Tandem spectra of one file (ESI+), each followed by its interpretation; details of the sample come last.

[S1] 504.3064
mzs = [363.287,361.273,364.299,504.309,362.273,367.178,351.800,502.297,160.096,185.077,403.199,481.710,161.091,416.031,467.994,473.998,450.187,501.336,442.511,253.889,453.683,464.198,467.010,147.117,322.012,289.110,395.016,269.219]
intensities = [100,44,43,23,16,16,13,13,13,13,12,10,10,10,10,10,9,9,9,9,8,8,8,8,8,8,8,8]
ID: Fragments are those of a lysophosphatidylethanolamine. Mass fits LPE 20:3, C25H46NO7P, as [M+H]+. The chain is known only by its carbons and double bonds. Observed at 502 s.
Peaks:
147.117 = C11H15+
160.096 = C7H14NO3+
361.273 = C23H37O3+ loss of C2H10NO4P
363.287 = C23H39O3+ loss of C2H8NO4P
364.299 = C19H43NO3P+ loss of C6H4O4
504.309 = C25H47NO7P+ (precursor)

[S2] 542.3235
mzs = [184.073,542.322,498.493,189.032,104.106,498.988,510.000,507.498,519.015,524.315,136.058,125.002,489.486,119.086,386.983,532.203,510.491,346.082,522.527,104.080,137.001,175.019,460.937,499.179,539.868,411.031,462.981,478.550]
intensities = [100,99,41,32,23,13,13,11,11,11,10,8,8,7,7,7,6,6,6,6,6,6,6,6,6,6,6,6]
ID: Level 3: LPC 20:5 | C28H48NO7P | [M+H]+. The chain is known only by its carbons and double bonds. Observed at 469 s.
Peaks:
104.106 = C5H14NO+
119.086 = C9H11+
137.001 = C3H6O4P+
184.073 = C5H15NO4P+
524.315 = C28H47NO6P+ loss of H2O
542.322 = C28H49NO7P+ (precursor)

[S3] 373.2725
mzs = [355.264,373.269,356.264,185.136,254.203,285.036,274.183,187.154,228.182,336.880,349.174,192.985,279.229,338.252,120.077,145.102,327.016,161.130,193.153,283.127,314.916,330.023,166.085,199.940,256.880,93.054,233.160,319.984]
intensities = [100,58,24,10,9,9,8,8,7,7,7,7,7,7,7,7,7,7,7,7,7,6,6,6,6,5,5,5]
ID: Ion formula C24H37O3+; adduct and structure open. Observed at 407 s.
Chance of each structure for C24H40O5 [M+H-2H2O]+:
cholic acid, CC(CCC(=O)O)C1CCC2C3C(O)CC4CC(O)CCC4(C)C3CC(O)C12C: 10%
other: 90%
Peaks:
93.054 = C3H9O3+
279.229 = C18H31O2+ loss of C6H6O
355.264 = C24H35O2+ loss of H2O
373.269 = C24H37O3+ (precursor)

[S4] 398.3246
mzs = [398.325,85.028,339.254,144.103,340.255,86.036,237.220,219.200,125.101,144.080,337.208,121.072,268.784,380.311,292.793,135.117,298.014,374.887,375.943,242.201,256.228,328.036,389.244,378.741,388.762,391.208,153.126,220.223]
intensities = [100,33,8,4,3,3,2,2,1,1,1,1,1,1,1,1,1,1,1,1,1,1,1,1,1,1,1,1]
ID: Ion formula C23H44NO4+; adduct and structure open. Likely class: Fatty Acyls. Observed at 492 s.
Peaks:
85.028 = C4H5O2+
144.080 = C10H10N+
237.220 = C16H29O+ loss of C7H15NO3
339.254 = C20H35O4+ loss of C3H9N
398.325 = C23H44NO4+ (precursor)

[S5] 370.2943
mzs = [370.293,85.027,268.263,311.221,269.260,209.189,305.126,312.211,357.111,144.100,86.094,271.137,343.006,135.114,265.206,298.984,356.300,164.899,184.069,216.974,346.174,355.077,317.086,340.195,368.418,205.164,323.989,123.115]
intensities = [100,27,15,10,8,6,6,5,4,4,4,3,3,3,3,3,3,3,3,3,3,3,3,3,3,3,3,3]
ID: acylcarnitine; CAR 14:1; C21H39NO4; [M+H]+. Double-bond position and branching are not determined. Observed at 454 s.
Peaks:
85.027 = C4H5O2+
144.100 = C7H14NO2+
209.189 = C14H25O+ loss of C7H15NO3
268.263 = C17H34NO+ loss of C4H6O3
311.221 = C18H31O4+ loss of C3H9N
370.293 = C21H40NO4+ (precursor)

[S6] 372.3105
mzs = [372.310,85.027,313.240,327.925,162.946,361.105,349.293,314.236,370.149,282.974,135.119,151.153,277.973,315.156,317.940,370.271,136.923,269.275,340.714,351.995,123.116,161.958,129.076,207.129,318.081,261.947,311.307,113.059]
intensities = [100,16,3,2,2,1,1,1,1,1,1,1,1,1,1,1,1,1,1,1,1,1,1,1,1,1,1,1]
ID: Ion formula C21H42NO4+; adduct and structure open. Likely class: Fatty Acyls. Observed at 481 s.
Peaks:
85.027 = C4H5O2+
113.059 = C6H9O2+
123.116 = C9H15+
372.310 = C21H42NO4+ (precursor)

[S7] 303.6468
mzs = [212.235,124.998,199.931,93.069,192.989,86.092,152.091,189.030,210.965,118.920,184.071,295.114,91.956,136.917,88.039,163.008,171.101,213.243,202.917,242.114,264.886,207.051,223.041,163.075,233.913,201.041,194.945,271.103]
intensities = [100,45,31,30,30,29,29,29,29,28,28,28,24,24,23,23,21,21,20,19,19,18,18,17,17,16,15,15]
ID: Unassigned. Observed at 493 s.

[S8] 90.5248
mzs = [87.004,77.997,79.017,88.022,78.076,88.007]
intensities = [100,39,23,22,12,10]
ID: No annotation. Observed at 408 s.

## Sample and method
Source: Mus musculus
Instrument: maXis
Health: autism spectrum disorder model
Project: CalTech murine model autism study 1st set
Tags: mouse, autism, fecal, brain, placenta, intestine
